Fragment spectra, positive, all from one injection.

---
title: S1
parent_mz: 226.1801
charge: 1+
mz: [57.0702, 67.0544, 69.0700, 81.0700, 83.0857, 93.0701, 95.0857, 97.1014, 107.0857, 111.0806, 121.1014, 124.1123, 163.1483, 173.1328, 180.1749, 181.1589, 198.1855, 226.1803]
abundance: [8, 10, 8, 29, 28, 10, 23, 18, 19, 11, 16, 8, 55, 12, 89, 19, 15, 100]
The ion is C13H24NO2+. Estimated probability 1.00. Eluted at 1017 s.

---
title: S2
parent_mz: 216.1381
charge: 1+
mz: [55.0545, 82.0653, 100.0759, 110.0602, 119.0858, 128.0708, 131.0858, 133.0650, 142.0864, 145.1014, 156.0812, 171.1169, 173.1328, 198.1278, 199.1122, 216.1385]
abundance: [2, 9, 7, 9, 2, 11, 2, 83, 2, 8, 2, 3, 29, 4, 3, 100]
C14H18NO+; most likely C14H17NO as [M+H]+. No structure assigned. Estimated probability 0.91. Eluted at 1018 s.

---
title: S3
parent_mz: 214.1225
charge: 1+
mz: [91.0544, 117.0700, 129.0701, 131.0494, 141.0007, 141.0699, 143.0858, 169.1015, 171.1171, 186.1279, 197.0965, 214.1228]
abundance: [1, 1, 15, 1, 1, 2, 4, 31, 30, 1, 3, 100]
The ion is C14H16NO+. Estimated probability 1.00. Eluted at 1019 s.

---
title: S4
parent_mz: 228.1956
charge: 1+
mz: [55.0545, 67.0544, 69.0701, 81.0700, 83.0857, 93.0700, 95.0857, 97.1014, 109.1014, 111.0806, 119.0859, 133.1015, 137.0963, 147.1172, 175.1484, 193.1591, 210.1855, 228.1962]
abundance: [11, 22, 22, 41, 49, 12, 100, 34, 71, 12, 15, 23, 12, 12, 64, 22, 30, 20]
The ion is C13H26NO2+. Estimated probability 1.00. Eluted at 1019 s.

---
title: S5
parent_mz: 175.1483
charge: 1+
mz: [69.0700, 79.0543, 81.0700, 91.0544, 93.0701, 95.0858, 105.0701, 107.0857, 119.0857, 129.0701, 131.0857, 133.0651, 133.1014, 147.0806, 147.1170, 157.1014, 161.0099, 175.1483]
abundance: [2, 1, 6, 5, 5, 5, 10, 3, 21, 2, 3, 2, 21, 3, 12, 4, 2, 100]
The ion is C13H19+. Estimated probability 1.00. Eluted at 1022 s.
Chance of each structure for C13H20O [M+H-H2O]+: 0.12 2,5,5-trimethyl-1,3,6,7-tetrahydronaphthalen-2-ol, CC1(O)CC=C2C(=CCCC2(C)C)C1; 0.03 CC1=CC2=CC(O)CC(C)(C)C2CC1 (in silico); 0.85 other

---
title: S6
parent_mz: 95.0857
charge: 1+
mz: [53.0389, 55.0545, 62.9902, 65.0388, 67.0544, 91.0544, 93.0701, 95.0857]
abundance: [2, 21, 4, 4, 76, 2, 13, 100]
The ion is C7H11+. Estimated probability 1.00. Eluted at 1023 s.

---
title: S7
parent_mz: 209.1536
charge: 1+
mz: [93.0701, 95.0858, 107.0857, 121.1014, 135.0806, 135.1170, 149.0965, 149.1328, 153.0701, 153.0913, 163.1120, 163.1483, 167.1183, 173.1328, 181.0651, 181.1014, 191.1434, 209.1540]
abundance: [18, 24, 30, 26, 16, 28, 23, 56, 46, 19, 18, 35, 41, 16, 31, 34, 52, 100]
The ion is C13H21O2+. Estimated probability 1.00. Eluted at 1023 s.
Chance of each structure for C13H20O2 [M+H]+: 0.11 CC(=O)C=CC12OC1(C)CCCC2(C)C; 0.03 3,3,5-trimethyl-4-[(E)-3-oxobut-1-enyl]cyclohexan-1-one, CC(=O)C=CC1C(C)CC(=O)CC1(C)C; 0.86 other

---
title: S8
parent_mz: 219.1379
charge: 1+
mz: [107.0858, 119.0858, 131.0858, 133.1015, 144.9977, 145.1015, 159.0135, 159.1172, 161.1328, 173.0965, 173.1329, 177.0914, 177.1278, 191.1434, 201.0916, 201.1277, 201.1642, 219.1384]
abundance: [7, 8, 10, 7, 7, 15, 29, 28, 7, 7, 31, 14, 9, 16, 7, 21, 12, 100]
The ion is C14H19O2+. Estimated probability 1.00. Eluted at 1024 s.

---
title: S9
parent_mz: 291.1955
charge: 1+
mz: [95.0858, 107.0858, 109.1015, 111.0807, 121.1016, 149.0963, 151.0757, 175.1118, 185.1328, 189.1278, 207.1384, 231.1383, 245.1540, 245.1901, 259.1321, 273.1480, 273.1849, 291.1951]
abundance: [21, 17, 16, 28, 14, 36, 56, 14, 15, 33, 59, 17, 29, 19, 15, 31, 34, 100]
The ion is C18H27O3+. Estimated probability 0.99. Eluted at 1024 s.

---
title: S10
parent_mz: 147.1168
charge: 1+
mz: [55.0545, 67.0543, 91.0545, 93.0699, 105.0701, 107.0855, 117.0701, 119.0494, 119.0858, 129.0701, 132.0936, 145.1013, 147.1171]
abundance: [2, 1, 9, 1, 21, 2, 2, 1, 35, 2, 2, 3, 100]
The ion is C11H15+. Estimated probability 1.00. Eluted at 1026 s.

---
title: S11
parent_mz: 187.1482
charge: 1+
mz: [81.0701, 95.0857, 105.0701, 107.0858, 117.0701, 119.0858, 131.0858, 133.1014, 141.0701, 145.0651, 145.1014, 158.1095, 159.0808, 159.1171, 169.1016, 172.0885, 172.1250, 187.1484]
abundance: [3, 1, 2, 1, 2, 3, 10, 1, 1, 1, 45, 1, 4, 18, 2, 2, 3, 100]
The ion is C14H19+. Estimated probability 1.00. Eluted at 1027 s.

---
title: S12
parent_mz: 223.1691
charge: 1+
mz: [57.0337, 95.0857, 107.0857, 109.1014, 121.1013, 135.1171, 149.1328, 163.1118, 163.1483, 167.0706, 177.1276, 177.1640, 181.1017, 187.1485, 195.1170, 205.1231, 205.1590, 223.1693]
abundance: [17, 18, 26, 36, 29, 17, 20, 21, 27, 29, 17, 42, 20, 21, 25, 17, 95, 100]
The ion is C14H23O2+. Estimated probability 1.00. Eluted at 1028 s.

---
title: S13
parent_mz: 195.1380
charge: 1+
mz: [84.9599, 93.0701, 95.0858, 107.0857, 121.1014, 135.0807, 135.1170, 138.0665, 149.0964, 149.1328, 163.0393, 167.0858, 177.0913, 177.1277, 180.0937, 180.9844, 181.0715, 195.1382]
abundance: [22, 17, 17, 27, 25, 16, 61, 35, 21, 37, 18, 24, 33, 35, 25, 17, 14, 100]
The ion is C12H19O2+. Estimated probability 1.00. Eluted at 1030 s.

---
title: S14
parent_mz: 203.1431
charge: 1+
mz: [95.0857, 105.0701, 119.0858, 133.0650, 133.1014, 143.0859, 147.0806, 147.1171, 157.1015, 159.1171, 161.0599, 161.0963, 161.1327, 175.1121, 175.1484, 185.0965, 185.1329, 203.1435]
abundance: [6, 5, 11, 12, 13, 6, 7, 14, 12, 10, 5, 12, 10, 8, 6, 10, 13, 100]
The ion is C14H19O+. Estimated probability 1.00. Eluted at 1032 s.

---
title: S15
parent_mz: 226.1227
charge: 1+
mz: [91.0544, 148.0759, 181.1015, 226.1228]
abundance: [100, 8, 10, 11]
The ion is C15H16NO+. Estimated probability 1.00. Eluted at 1036 s.

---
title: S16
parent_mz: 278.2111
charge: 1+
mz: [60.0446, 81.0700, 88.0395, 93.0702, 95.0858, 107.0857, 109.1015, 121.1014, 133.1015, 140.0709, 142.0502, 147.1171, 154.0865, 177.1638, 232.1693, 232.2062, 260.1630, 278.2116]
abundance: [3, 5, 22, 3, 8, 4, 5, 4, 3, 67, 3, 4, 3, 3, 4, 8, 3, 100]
The ion is C17H28NO2+. Estimated probability 0.94. Eluted at 1038 s.

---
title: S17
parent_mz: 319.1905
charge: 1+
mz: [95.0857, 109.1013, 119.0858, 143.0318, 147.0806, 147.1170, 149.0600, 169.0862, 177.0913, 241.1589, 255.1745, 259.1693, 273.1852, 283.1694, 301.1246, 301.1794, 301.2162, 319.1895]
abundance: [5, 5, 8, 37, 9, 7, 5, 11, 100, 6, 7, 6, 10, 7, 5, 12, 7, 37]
The ion is C19H27O4+. Estimated probability 1.00. Eluted at 1039 s.

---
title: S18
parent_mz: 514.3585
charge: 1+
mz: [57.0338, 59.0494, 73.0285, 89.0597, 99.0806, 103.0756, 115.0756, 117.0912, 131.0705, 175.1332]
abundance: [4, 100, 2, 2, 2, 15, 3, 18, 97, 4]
C24H52NO10+; most likely C24H48O10 as [M+NH4]+. No structure assigned. Estimated probability 0.98. Eluted at 1040 s.
Chance of each structure for C24H48O10 [M+NH4]+: 0.16 CC(O)COC(C)COC(C)COC(C)COC(C)COC(C)COC(C)COC(C)C(=O)O (in silico); 0.08 CC(O)COC(C)COC(C)COC(C)C(=O)OC(C)COC(C)COC(C)COC(C)CO; 0.04 CC(O)COC(C)COC(C)COC(C)COC(C)COC(C)COC(C)COCCC(=O)O; 0.72 other

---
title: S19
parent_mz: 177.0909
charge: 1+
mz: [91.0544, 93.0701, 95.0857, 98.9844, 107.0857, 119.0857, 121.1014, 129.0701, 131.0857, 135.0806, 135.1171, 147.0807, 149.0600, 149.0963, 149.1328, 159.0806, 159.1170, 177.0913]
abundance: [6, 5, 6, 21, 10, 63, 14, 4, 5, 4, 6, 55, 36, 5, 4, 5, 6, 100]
The ion is C11H13O2+. Estimated probability 1.00. Possibly an in-source product of S17. Eluted at 1041 s.

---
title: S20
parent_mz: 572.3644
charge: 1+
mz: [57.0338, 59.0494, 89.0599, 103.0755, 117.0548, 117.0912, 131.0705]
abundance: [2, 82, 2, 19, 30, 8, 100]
C26H54NO12+; most likely C26H50O12 as [M+NH4]+. No structure assigned. Estimated probability 0.98. Eluted at 1045 s.

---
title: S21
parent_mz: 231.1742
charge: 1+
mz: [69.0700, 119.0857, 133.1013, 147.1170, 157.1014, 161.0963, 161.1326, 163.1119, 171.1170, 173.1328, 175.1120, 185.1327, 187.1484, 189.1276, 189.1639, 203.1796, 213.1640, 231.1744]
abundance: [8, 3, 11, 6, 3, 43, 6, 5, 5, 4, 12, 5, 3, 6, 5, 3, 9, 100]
The ion is C16H23O+. Estimated probability 0.99. Eluted at 1046 s.

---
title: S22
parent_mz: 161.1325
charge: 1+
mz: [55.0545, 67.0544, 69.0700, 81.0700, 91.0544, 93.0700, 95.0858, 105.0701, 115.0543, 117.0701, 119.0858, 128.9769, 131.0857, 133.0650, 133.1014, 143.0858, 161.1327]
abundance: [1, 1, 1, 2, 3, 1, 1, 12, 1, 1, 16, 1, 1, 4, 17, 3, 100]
The ion is C12H17+. Estimated probability 1.00. Eluted at 1047 s.
Chance of each structure for C12H18O [M+H-H2O]+: 0.06 1-ethenyl-2-methyl-5-prop-1-en-2-ylcyclohex-2-en-1-ol, C=CC1(O)CC(C(=C)C)CC=C1C; 0.04 3-(6,6-dimethyl-2-bicyclo[3.1.1]hept-2-enyl)prop-2-en-1-ol, CC1(C)C2CC=C(C=CCO)C1C2; 0.90 other

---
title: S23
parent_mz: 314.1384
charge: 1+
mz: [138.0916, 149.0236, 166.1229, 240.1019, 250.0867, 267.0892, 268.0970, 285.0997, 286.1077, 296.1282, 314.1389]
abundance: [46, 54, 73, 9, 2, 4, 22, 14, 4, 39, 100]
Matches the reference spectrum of 2-[4-(Diethylamino)-2-hydroxybenzoyl]benzoic acid. Formula C18H19NO4, ion [M+H]+, structure CCN(CC)c1ccc(C(=O)c2ccccc2C(=O)O)c(O)c1. Eluted at 1050 s.

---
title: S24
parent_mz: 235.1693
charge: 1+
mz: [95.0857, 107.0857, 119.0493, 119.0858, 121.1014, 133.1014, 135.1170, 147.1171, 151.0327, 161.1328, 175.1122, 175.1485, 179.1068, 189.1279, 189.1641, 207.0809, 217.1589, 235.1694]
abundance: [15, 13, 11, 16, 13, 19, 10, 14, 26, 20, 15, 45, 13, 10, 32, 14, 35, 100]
The ion is C15H23O2+. Estimated probability 1.00. Eluted at 1051 s.

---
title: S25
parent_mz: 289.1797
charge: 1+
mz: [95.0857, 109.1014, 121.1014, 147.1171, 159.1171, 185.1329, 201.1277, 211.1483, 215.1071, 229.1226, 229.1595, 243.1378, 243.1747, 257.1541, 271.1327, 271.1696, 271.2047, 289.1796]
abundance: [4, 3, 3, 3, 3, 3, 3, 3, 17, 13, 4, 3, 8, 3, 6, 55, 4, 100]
The ion is C18H25O3+. Estimated probability 0.98. Eluted at 1053 s.

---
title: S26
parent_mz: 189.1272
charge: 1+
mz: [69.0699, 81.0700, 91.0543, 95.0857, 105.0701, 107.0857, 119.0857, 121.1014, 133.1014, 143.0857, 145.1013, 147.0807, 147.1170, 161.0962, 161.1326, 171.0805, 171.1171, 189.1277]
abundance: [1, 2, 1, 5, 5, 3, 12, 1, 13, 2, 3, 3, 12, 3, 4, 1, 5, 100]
The ion is C13H17O+. Estimated probability 1.00. Eluted at 1056 s.

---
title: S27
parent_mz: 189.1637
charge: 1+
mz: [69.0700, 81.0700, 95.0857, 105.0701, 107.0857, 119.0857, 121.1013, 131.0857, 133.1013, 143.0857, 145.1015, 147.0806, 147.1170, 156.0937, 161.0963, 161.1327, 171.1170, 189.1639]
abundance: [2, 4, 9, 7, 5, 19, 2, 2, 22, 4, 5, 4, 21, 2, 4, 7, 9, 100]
The ion is C14H21+. Estimated probability 1.00. Eluted at 1056 s.

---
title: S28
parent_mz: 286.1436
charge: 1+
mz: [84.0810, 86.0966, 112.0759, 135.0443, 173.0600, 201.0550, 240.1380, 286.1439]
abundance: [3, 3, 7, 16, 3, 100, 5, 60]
[M+H]+, C17H19NO3, O=C(C=CC=Cc1ccc2c(c1)OCO2)N1CCCCC1, Piperine [level 2]. Eluted at 1065 s.

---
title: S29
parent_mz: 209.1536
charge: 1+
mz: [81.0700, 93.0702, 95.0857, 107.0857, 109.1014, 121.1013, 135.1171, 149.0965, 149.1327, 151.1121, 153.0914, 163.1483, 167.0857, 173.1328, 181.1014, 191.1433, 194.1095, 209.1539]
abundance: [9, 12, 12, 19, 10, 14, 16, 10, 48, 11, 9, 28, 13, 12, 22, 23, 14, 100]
The ion is C13H21O2+. Estimated probability 1.00. Eluted at 1067 s.

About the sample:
Instrument: Q Exactive HF
Preparation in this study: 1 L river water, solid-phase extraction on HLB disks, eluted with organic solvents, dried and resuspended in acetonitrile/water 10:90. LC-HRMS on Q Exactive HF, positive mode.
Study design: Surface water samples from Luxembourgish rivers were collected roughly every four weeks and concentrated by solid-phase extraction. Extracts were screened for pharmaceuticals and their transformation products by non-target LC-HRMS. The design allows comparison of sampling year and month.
Setting: river, Luxembourg monitoring
Material: river surface water
Method: LC-HRMS Q Exactive HF, positive mode
Extract: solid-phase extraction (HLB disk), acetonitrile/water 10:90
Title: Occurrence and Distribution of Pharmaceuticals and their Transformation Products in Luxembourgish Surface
